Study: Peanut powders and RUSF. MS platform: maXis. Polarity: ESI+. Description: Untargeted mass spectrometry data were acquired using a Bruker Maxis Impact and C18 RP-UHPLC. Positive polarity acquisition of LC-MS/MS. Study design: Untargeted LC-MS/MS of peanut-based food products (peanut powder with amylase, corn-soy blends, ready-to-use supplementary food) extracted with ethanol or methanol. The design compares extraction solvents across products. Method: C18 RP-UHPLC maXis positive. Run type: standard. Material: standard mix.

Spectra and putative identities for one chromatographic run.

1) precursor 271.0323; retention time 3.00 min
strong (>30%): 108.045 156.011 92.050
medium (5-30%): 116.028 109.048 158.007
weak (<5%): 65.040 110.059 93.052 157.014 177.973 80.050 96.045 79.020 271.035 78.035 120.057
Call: C9H10N4O2S2, seen as [M+H]+. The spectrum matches sulfamethizole, c1(C)nnc(NS(=O)(=O)c2ccc(N)cc2)s1 (MSI level 2).
Peak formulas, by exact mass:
- m/z 156.011 C6H6NO2S+ (piece *S(=O)(=O)c1ccc(N)cc1)
- m/z 116.028 C3H6N3S+
- m/z 110.059 C6H8NO+
- m/z 108.045 C6H6NO+
- m/z 92.050 C6H6N+ (piece *c1ccc(N)cc1)
- m/z 80.050 C5H6N+

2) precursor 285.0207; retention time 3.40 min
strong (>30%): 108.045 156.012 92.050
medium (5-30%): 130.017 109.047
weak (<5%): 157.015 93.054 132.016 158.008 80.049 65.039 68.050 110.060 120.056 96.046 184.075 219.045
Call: Neutral formula C10H9ClN4O2S ([M+H]+); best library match Sulfachloropyridazine, SMILES Clc1ccc(NS(=O)(=O)c2ccc(N)cc2)nn1. Isomers are not excluded.
Peak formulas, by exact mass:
- m/z 156.012 C6H6NO2S+ (piece *S(=O)(=O)c1ccc(N)cc1)
- m/z 130.017 C4H5ClN3+ (piece *Nc1ccc(Cl)nn1)
- m/z 120.056 C6H6N3+
- m/z 110.060 C6H8NO+
- m/z 108.045 C6H6NO+
- m/z 92.050 C6H6N+ (piece *c1ccc(N)cc1)
- m/z 80.049 C5H6N+
- m/z 65.039 C5H5+

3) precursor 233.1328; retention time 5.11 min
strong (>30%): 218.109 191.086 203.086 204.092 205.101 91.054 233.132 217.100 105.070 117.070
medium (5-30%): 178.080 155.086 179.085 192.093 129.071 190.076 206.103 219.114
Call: The ion is C18H17+.
Peak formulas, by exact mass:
- m/z 233.132 precursor
- m/z 218.109 C17H14+•
- m/z 217.100 C17H13+ loss of CH4
- m/z 205.101 C16H13+ loss of C2H4
- m/z 204.092 C16H12+•
- m/z 203.086 C16H11+ loss of C2H6
- m/z 192.093 C15H12+•
- m/z 191.086 C15H11+ loss of C3H6
- m/z 190.076 C15H10+•
- m/z 179.085 C14H11+ loss of C4H6
- m/z 155.086 C12H11+ loss of C6H6
- m/z 129.071 C10H9+
- m/z 117.070 C9H9+
- m/z 105.070 C8H9+
- m/z 91.054 C7H7+

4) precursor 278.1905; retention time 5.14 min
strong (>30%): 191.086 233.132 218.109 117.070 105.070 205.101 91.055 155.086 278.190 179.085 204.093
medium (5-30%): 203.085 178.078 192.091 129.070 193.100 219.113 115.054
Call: [M+H]+ of Amitriptyline (C20H23N); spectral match. CN(C)CCC=C1c2ccccc2CCc2ccccc21 No standard was run, so an isomer is possible.
Peak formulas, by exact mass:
- m/z 278.190 precursor
- m/z 233.132 C18H17+ loss of C2H7N
- m/z 218.109 C17H14+•
- m/z 205.101 C16H13+ (piece *C=C1c2ccccc2CCc2ccccc21)
- m/z 204.093 C16H12+•
- m/z 193.100 C15H13+ loss of C5H11N
- m/z 191.086 C15H11+ loss of C5H13N
- m/z 179.085 C14H11+ loss of C6H13N
- m/z 178.078 C14H10+•
- m/z 155.086 C12H11+
- m/z 129.070 C10H9+
- m/z 117.070 C9H9+
- m/z 115.054 C9H7+
- m/z 105.070 C8H9+
- m/z 91.055 C7H7+ benzyl/tropylium

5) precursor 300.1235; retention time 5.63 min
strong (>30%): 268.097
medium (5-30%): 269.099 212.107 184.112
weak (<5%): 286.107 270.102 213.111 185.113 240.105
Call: Ion C17H18NO4+, likely [M+H]+ of C17H17NO4; structure open. Class: Coumarins and derivatives.
Ranked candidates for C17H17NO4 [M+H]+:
- COC(=O)c1cc2cc3c4c(c2oc1=O)CCCN4CCC3 (in silico): 0.20
- other: 0.80
Peak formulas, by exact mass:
- m/z 268.097 C16H14NO3+ loss of CH4O
- m/z 212.107 C14H14NO+ loss of C3H4O3
- m/z 184.112 C13H14N+

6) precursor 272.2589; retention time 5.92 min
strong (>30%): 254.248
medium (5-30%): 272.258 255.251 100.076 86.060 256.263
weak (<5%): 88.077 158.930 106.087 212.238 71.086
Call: Ion C16H34NO2+, likely [M+H]+ of C16H33NO2; structure open.
Ranked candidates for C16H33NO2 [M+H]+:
- CCCCCCCCCCCCN1CCOC(O)C1 (in silico): 0.11
- other: 0.89
Peak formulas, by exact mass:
- m/z 272.258 precursor
- m/z 254.248 C16H32NO+ loss of H2O
- m/z 100.076 C5H10NO+
- m/z 88.077 C4H10NO+
- m/z 86.060 C4H8NO+

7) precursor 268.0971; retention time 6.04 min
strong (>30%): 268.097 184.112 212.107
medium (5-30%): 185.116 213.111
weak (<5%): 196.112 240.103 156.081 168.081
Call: The ion is C16H14NO3+.
Peak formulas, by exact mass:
- m/z 268.097 precursor
- m/z 212.107 C14H14NO+ loss of C2O2
- m/z 196.112 C14H14N+ loss of C2O3
- m/z 184.112 C13H14N+ loss of C3O3

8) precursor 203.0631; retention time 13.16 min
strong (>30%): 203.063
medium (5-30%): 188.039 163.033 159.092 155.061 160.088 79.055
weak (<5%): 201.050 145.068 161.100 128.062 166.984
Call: Ion C11H11N2S+, likely [M+H]+ of C11H10N2S; structure open.
Ranked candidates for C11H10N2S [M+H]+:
- 1-(1-Naphthyl)-2-thiourea, NC(=S)Nc1cccc2ccccc12: 0.41
- other: 0.59
Peak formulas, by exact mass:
- m/z 203.063 precursor
- m/z 188.039 C10H8N2S+•
- m/z 163.033 C8H7N2S+ loss of C3H4
- m/z 159.092 C10H11N2+ loss of CS
- m/z 155.061 C10H7N2+ loss of CH4S
- m/z 128.062 C10H8+•
- m/z 79.055 C6H7+
